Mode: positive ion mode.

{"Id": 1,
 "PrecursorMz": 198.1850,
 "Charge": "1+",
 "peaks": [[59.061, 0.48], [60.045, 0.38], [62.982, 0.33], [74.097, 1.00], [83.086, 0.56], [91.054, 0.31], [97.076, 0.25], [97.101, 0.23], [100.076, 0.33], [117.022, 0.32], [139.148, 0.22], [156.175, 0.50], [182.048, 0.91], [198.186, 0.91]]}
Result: Ion C12H24NO+, likely [M+H]+ of C12H23NO; structure open. Retention 7.3 min.
Peak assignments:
- 60.045: C2H6NO+
- 74.097: C4H12N+
- 83.086: C6H11+
- 91.054: C7H7+
- 97.101: C7H13+
- 100.076: C5H10NO+ (loss of C7H14)
- 139.148: C10H19+ (loss of C2H5NO)
- 156.175: C10H22N+ (loss of C2H2O)
- 198.186: C12H24NO+ precursor
Candidates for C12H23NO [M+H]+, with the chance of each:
- 16% N-dec-9-enylacetamide, C=CCCCCCCCCNC(C)=O
- 84% not listed

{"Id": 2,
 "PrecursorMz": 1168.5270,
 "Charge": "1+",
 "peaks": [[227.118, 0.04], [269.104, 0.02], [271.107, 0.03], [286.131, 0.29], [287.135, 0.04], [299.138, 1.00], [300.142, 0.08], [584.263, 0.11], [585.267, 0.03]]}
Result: Unassigned. Retention 5.6 min.

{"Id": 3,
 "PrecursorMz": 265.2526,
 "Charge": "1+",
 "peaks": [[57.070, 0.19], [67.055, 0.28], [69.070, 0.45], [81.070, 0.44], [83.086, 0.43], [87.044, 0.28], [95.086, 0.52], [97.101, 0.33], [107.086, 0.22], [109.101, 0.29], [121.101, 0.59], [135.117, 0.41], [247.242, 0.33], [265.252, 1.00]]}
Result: Composition C18H33O+; not identified further. Class: Fatty Acyls. Retention 5.1 min.
Peak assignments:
- 57.070: C4H9+
- 67.055: C5H7+
- 69.070: C5H9+
- 81.070: C6H9+
- 83.086: C6H11+
- 95.086: C7H11+
- 97.101: C7H13+
- 107.086: C8H11+
- 109.101: C8H13+
- 121.101: C9H13+
- 135.117: C10H15+
- 247.242: C18H31+ (loss of H2O)
- 265.252: C18H33O+ precursor

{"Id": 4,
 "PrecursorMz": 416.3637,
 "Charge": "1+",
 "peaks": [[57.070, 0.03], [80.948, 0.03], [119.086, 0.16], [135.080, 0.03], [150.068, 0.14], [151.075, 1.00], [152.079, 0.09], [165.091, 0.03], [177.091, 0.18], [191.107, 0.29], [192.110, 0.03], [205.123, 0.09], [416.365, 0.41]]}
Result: Not annotated. Retention 6.4 min.

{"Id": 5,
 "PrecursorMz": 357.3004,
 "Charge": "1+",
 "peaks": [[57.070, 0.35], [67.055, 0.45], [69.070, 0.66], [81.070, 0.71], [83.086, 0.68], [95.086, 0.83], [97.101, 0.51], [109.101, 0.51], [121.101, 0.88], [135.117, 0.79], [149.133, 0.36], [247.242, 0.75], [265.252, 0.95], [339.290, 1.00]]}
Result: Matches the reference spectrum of MG 18:1: C21H40O4, ion [M+H]+. Compound class: monoacylglycerol. Retention 5.1 min.
Peak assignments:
- 57.070: C4H9+
- 67.055: C5H7+
- 69.070: C5H9+
- 81.070: C6H9+
- 83.086: C6H11+
- 95.086: C7H11+
- 97.101: C7H13+
- 109.101: C8H13+
- 121.101: C9H13+
- 135.117: C10H15+
- 149.133: C11H17+
- 247.242: C18H31+
- 265.252: C18H33O+ (loss of C3H8O3)
- 339.290: C21H39O3+ (loss of H2O)

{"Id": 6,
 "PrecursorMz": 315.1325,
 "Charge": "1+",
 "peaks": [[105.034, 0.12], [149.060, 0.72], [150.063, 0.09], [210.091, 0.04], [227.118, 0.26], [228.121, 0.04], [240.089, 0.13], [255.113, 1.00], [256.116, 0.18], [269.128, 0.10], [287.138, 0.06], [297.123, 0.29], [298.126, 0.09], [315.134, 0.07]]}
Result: Ion C17H19N2O4+, likely [M+H]+ of C17H18N2O4; structure open. Retention 5.6 min.
Peak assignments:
- 105.034: C7H5O+
- 149.060: C9H9O2+
- 227.118: C14H15N2O+ (loss of C3H4O3)
- 240.089: C14H12N2O2+•
- 255.113: C15H15N2O2+ (loss of C2H4O2)
- 269.128: C16H17N2O2+ (loss of CH2O2)
- 287.138: C16H19N2O3+ (loss of CO)
- 297.123: C17H17N2O3+ (loss of H2O)
- 315.134: C17H19N2O4+ precursor

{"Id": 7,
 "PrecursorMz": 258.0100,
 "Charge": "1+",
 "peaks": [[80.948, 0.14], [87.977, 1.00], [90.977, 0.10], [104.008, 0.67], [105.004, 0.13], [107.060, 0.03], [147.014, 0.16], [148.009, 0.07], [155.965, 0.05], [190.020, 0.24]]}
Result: No confident match or formula. Retention 6.7 min.

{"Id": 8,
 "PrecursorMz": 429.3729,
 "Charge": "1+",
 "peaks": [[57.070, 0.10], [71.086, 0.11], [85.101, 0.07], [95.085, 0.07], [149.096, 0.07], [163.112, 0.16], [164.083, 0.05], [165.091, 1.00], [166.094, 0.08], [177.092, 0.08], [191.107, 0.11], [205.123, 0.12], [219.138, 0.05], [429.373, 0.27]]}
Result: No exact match. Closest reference: alpha-Tocopherol, Cc1c(C)c2c(c(C)c1O)CCC(C)(CCCC(C)CCCC(C)CCCC(C)C)O2 ([M+H]+ 431.3884), shifted by -2.0157 (-H2). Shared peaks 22, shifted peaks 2. Formula C29H48O2, [M+H]+. Suggests two fewer hydrogens (one more ring or double bond). The formula is firmer than the structure. Retention 6.1 min.
Peak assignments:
- 57.070: C4H9+
- 71.086: C5H11+
- 85.101: C6H13+
- 95.085: C7H11+
- 149.096: C10H13O+
- 163.112: C11H15O+
- 165.091: C10H13O2+
- 177.092: C11H13O2+
- 191.107: C12H15O2+
- 205.123: C13H17O2+
- 219.138: C14H19O2+
- 429.373: C29H49O2+ precursor

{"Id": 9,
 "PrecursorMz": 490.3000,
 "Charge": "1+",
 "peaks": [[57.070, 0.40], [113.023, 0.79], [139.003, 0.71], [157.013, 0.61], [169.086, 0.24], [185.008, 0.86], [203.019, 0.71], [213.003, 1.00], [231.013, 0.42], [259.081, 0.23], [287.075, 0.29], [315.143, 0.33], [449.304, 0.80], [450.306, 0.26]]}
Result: Ion C24H44NO9+, likely [M+NH4]+ of C24H40O9; structure open. Class: Carboxylic acids and derivatives. Retention 5.0 min.
Peak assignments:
- 57.070: C4H9+
- 113.023: C5H5O3+
- 157.013: C6H5O5+
- 169.086: C9H13O3+
- 185.008: C7H5O6+
- 203.019: C7H7O7+
- 213.003: C8H5O7+
- 231.013: C8H7O8+
- 259.081: C11H15O7+
- 315.143: C15H23O7+

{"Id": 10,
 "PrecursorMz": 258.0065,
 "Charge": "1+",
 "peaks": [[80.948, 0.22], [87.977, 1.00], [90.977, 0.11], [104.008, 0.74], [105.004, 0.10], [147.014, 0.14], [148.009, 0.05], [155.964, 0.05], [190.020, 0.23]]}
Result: Not annotated. Retention 6.8 min.

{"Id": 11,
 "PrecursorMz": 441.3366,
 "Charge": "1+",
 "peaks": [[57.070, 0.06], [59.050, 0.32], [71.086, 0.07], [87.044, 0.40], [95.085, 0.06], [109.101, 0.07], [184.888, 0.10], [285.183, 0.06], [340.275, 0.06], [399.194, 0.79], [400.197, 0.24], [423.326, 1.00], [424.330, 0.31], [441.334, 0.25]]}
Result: Composition C29H45O3+; not identified further. Retention 5.2 min.
Peak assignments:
- 57.070: C4H9+
- 59.050: C3H7O+
- 71.086: C5H11+
- 87.044: C4H7O2+
- 95.085: C7H11+
- 109.101: C8H13+
- 423.326: C29H43O2+ (loss of H2O)
- 441.334: C29H45O3+ precursor

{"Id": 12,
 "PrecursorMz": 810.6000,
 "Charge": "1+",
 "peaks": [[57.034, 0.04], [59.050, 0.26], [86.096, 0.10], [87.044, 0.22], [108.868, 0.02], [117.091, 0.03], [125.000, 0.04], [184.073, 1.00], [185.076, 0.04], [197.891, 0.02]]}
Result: Fragments are those of a phosphatidylcholine. Mass fits PC 38:4, C46H84NO8P, as [M+H]+. Retention 6.3 min.
Peak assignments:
- 59.050: C3H7O+
- 86.096: C5H12N+
- 87.044: C4H7O2+
- 184.073: C5H15NO4P+

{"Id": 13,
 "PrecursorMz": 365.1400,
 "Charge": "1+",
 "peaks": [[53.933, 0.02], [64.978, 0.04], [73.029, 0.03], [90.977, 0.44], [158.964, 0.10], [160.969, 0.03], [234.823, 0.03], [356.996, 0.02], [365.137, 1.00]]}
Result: No annotation. Retention 6.9 min.

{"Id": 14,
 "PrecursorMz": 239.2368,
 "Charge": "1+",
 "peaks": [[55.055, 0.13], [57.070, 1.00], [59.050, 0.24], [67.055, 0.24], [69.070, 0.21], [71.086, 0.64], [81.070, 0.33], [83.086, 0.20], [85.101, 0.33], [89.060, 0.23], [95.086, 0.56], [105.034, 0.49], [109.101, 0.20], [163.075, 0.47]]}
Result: Composition C16H31O+; not identified further. Class: Fatty Acyls. Retention 5.0 min.
Peak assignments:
- 55.055: C4H7+
- 57.070: C4H9+
- 59.050: C3H7O+
- 67.055: C5H7+
- 69.070: C5H9+
- 71.086: C5H11+
- 81.070: C6H9+
- 83.086: C6H11+
- 85.101: C6H13+
- 95.086: C7H11+
- 109.101: C8H13+

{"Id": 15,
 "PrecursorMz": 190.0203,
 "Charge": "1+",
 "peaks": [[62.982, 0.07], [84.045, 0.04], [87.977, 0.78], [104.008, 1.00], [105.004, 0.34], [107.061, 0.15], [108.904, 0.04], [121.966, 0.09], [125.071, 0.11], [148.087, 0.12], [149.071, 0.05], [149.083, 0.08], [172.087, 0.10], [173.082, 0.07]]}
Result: Unassigned. Retention 7.2 min.

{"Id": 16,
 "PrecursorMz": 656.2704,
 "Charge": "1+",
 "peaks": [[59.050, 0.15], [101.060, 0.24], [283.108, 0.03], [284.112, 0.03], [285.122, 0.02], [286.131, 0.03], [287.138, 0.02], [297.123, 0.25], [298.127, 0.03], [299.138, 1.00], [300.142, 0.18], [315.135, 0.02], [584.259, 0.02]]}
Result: No confident match or formula. Retention 5.6 min.

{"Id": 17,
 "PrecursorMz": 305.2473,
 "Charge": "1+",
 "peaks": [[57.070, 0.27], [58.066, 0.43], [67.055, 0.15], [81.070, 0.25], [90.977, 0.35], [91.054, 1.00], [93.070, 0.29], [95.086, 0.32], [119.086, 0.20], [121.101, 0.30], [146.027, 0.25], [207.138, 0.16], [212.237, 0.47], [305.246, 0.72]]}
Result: Composition C20H33O2+; not identified further. Retention 5.1 min.
Peak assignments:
- 57.070: C4H9+
- 67.055: C5H7+
- 81.070: C6H9+
- 91.054: C7H7+
- 93.070: C7H9+
- 95.086: C7H11+
- 119.086: C9H11+
- 121.101: C9H13+
- 207.138: C13H19O2+ (loss of C7H14)
- 305.246: C20H33O2+ precursor

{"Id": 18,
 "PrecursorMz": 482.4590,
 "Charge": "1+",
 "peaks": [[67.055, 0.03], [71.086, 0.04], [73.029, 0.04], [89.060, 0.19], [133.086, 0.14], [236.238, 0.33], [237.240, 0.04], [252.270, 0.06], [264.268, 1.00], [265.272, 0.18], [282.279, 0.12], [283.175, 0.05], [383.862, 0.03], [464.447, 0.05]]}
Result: Cer 30:1;O2, C30H59NO3, [M+H]+; ceramide by its class-specific fragments. Retention 6.0 min.
Peak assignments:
- 236.238: C16H30N+
- 252.270: C17H34N+
- 264.268: C18H34N+
- 282.279: C18H36NO+
- 464.447: C30H58NO2+ (loss of H2O)

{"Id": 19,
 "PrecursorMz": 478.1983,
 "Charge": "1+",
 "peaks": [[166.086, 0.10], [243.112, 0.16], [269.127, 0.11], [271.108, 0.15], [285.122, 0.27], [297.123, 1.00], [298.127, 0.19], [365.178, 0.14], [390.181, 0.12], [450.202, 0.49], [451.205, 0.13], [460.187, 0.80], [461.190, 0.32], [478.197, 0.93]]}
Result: Composition C26H28N3O6+; not identified further. Class: Tetrapyrroles and derivatives. Retention 5.6 min.
Peak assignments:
- 166.086: C9H12NO2+
- 243.112: C14H15N2O2+
- 269.127: C16H17N2O2+
- 271.108: C15H15N2O3+
- 285.122: C16H17N2O3+
- 297.123: C17H17N2O3+
- 390.181: C23H24N3O3+ (loss of C3H4O3)
- 450.202: C25H28N3O5+ (loss of CO)
- 460.187: C26H26N3O5+ (loss of H2O)
- 478.197: C26H28N3O6+ precursor
Candidates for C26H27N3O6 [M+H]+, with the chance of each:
- 6% C=CC1=C(C)C(=O)N=C1C=c1[nH]c(=Cc2[nH]c(C=O)c(C)c2CCC(=O)O)c(CCC(=O)O)c1C (in silico)
- 6% C=CC1=C(C)C(C=c2[nH]c(=Cc3[nH]c(C=O)c(C)c3CCC(=O)O)c(CCC(=O)O)c2C)=NC1=O (in silico)
- 88% not listed

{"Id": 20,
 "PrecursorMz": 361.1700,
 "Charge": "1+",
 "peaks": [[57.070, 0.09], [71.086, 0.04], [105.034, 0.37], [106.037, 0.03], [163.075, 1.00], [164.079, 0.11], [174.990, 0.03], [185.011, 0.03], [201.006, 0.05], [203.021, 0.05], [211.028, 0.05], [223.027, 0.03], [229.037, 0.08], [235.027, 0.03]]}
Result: Unknown. Retention 5.1 min.

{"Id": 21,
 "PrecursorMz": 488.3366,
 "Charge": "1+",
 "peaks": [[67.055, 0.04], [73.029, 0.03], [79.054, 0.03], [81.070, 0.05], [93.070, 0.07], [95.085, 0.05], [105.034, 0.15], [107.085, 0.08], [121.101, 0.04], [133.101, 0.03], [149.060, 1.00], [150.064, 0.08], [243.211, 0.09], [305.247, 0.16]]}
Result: Ion C29H46NO5+, likely [M+NH4]+ of C29H42O5; structure open. Retention 5.5 min.
Peak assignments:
- 67.055: C5H7+
- 81.070: C6H9+
- 93.070: C7H9+
- 95.085: C7H11+
- 105.034: C7H5O+
- 107.085: C8H11+
- 121.101: C9H13+
- 149.060: C9H9O2+
- 243.211: C18H27+
- 305.247: C20H33O2+
Candidates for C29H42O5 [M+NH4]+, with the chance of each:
- 12% CCC=CCC=CCC=CCCCCCCCC(=O)OCCOCCOC(=O)c1ccccc1 (in silico)
- 88% not listed

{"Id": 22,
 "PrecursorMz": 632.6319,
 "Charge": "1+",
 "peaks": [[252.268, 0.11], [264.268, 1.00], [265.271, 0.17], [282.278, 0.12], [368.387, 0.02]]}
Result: Level 3: Cer 18:1;O2/24:0 | C42H83NO3 | [M+H-H2O]+. Retention 6.2 min.
Peak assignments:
- 252.268: C17H34N+
- 264.268: C18H34N+
- 282.278: C18H36NO+

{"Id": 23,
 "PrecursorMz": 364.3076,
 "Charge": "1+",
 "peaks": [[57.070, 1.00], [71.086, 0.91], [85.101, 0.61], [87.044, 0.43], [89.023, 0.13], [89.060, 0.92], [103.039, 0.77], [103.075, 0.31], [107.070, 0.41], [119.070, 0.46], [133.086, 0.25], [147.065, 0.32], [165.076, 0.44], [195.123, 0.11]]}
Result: Ion C19H42NO5+, likely [M+NH4]+ of C19H38O5; structure open. Retention 4.7 min.
Peak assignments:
- 57.070: C4H9+
- 71.086: C5H11+
- 85.101: C6H13+
- 87.044: C4H7O2+
- 89.023: C3H5O3+
- 103.039: C4H7O3+
- 103.075: C5H11O2+
- 107.070: C4H11O3+
- 119.070: C5H11O3+
- 147.065: C6H11O4+
- 165.076: C6H13O5+
- 195.123: C8H19O5+
Candidates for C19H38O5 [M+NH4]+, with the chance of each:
- 36% 2-[2-(2-tridecoxyethoxy)ethoxy]acetic acid, CCCCCCCCCCCCCOCCOCCOCC(=O)O
- 64% not listed

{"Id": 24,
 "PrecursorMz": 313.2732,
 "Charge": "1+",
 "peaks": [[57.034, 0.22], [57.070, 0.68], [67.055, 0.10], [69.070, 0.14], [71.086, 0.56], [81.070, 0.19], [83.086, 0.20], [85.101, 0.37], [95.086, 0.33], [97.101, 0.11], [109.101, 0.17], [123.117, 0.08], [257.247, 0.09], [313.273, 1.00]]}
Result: Composition C19H37O3+; not identified further. Class: Glycerolipids. Retention 5.0 min.
Peak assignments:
- 57.034: C3H5O+
- 57.070: C4H9+
- 67.055: C5H7+
- 69.070: C5H9+
- 71.086: C5H11+
- 81.070: C6H9+
- 83.086: C6H11+
- 85.101: C6H13+
- 95.086: C7H11+
- 97.101: C7H13+
- 109.101: C8H13+
- 123.117: C9H15+
- 257.247: C16H33O2+ (loss of C3H4O)
- 313.273: C19H37O3+ precursor

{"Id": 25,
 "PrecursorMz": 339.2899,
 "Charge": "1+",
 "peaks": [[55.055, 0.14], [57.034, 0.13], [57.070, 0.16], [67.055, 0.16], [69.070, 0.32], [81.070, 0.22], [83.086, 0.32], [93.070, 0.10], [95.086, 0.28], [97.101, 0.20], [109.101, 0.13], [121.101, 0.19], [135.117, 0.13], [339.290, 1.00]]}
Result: Composition C21H39O3+; not identified further. Class: Glycerolipids. Retention 5.1 min.
Peak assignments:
- 55.055: C4H7+
- 57.034: C3H5O+
- 57.070: C4H9+
- 67.055: C5H7+
- 69.070: C5H9+
- 81.070: C6H9+
- 83.086: C6H11+
- 93.070: C7H9+
- 95.086: C7H11+
- 97.101: C7H13+
- 109.101: C8H13+
- 121.101: C9H13+
- 135.117: C10H15+
- 339.290: C21H39O3+ precursor

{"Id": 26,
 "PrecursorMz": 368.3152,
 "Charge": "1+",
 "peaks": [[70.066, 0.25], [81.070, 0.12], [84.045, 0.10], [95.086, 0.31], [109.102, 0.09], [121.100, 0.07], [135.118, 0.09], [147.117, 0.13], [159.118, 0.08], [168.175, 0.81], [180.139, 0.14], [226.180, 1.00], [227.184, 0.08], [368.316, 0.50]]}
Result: Composition C22H42NO3+; not identified further. Retention 5.9 min.
Peak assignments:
- 70.066: C4H8N+
- 81.070: C6H9+
- 84.045: C4H6NO+
- 95.086: C7H11+
- 109.102: C8H13+
- 121.100: C9H13+
- 135.118: C10H15+
- 147.117: C11H15+
- 159.118: C12H15+
- 168.175: C11H22N+
- 180.139: C11H18NO+
- 226.180: C13H24NO2+
- 368.316: C22H42NO3+ precursor

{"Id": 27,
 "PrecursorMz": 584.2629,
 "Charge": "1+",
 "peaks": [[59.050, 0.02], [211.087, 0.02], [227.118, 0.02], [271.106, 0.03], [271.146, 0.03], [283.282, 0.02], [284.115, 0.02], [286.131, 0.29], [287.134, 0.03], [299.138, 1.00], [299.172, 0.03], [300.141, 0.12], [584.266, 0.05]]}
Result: No confident match or formula. Retention 5.9 min.

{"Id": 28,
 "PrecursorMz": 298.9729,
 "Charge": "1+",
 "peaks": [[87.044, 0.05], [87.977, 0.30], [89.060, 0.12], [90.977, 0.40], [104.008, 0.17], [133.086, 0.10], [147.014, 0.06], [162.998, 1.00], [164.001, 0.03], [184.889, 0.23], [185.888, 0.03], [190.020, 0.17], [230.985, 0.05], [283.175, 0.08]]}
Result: Unknown. Retention 7.2 min.

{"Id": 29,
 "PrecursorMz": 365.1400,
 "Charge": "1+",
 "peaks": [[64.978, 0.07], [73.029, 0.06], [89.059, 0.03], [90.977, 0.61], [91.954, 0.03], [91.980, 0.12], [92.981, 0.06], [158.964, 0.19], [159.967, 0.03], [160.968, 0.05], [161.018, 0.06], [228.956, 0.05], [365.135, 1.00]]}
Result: Unassigned. Retention 7.1 min.

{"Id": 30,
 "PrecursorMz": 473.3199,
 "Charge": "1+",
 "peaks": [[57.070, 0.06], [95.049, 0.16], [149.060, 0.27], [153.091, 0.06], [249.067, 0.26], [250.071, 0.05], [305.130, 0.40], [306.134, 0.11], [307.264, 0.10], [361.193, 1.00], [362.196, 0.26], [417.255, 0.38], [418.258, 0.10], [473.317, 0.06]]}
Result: Ion C29H46O3P+, likely [M+H]+ of C29H45O3P; structure open. Class: Benzene and substituted derivatives. Retention 5.7 min.
Peak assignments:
- 57.070: C4H9+
- 249.067: C13H14O3P+
- 305.130: C17H22O3P+
- 361.193: C21H30O3P+
- 417.255: C25H38O3P+ (loss of C4H8)
- 473.317: C29H46O3P+ precursor
Candidates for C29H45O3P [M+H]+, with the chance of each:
- 25% CC(C)(C)c1ccc(OP(C)(=O)Oc2ccc(C(C)(C)C)cc2C(C)(C)C)c(C(C)(C)C)c1
- 14% bis(2,4-ditert-butylphenyl) methyl phosphite, COP(Oc1ccc(C(C)(C)C)cc1C(C)(C)C)Oc1ccc(C(C)(C)C)cc1C(C)(C)C
- 11% Cc1cc(C(C)(C)C)c(OP(O)Oc2ccc(C(C)(C)C)cc2C(C)(C)C)c(C(C)(C)C)c1
- 50% not listed

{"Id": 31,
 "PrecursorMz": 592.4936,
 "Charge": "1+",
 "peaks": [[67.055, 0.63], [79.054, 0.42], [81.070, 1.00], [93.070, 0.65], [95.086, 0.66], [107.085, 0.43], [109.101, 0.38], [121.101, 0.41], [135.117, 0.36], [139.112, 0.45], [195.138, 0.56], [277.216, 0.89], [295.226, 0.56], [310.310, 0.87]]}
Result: Composition C36H66NO5+; not identified further. Retention 6.1 min.
Peak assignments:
- 67.055: C5H7+
- 79.054: C6H7+
- 81.070: C6H9+
- 93.070: C7H9+
- 95.086: C7H11+
- 107.085: C8H11+
- 109.101: C8H13+
- 121.101: C9H13+
- 135.117: C10H15+
- 139.112: C9H15O+
- 195.138: C12H19O2+
- 277.216: C18H29O2+
- 295.226: C18H31O3+
- 310.310: C20H40NO+

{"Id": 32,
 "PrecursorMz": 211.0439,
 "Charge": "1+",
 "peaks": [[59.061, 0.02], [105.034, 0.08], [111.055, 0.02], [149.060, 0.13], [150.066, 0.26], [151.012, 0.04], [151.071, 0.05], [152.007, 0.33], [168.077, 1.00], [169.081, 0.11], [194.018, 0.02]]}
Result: Unknown. Retention 5.3 min.

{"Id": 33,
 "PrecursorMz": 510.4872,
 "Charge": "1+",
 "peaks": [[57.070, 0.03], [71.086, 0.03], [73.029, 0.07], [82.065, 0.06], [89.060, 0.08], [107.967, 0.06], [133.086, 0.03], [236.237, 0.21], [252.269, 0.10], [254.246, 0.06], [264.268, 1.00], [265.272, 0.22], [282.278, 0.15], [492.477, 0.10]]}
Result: Head-group and chain ions give ceramide: Cer 18:1;O2/14:0, C32H63NO3, [M+H]+. Retention 6.4 min.
Peak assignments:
- 73.029: C3H5O2+
- 82.065: C5H8N+
- 236.237: C16H30N+
- 252.269: C17H34N+
- 264.268: C18H34N+
- 282.278: C18H36NO+
- 492.477: C32H62NO2+ (loss of H2O)

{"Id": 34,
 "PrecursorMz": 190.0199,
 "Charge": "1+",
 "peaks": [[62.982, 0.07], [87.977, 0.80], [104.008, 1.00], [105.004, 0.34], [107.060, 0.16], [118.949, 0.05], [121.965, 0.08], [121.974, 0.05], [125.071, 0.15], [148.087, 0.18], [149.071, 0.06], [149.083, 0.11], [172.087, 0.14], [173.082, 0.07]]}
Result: Unassigned. Retention 6.6 min.

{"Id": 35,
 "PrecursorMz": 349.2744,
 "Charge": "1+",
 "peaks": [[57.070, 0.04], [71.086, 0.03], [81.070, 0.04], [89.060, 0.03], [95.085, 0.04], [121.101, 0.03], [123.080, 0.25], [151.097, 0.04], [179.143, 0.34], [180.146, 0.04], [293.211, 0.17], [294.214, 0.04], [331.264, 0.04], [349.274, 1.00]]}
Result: Composition C22H37O3+; not identified further. Retention 5.1 min.
Peak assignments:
- 57.070: C4H9+
- 71.086: C5H11+
- 81.070: C6H9+
- 95.085: C7H11+
- 121.101: C9H13+
- 123.080: C8H11O+
- 179.143: C12H19O+
- 293.211: C18H29O3+ (loss of C4H8)
- 331.264: C22H35O2+ (loss of H2O)
- 349.274: C22H37O3+ precursor

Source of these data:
Source: Homo sapiens
Acquired on: Q Exactive
This injection: extract: ethanol-water (9:1); time: day 14; material: feces; method: C18 reverse phase, positive ESI, Q Exactive
Tags: SEED, untargeted metabolomics, fecal
Repository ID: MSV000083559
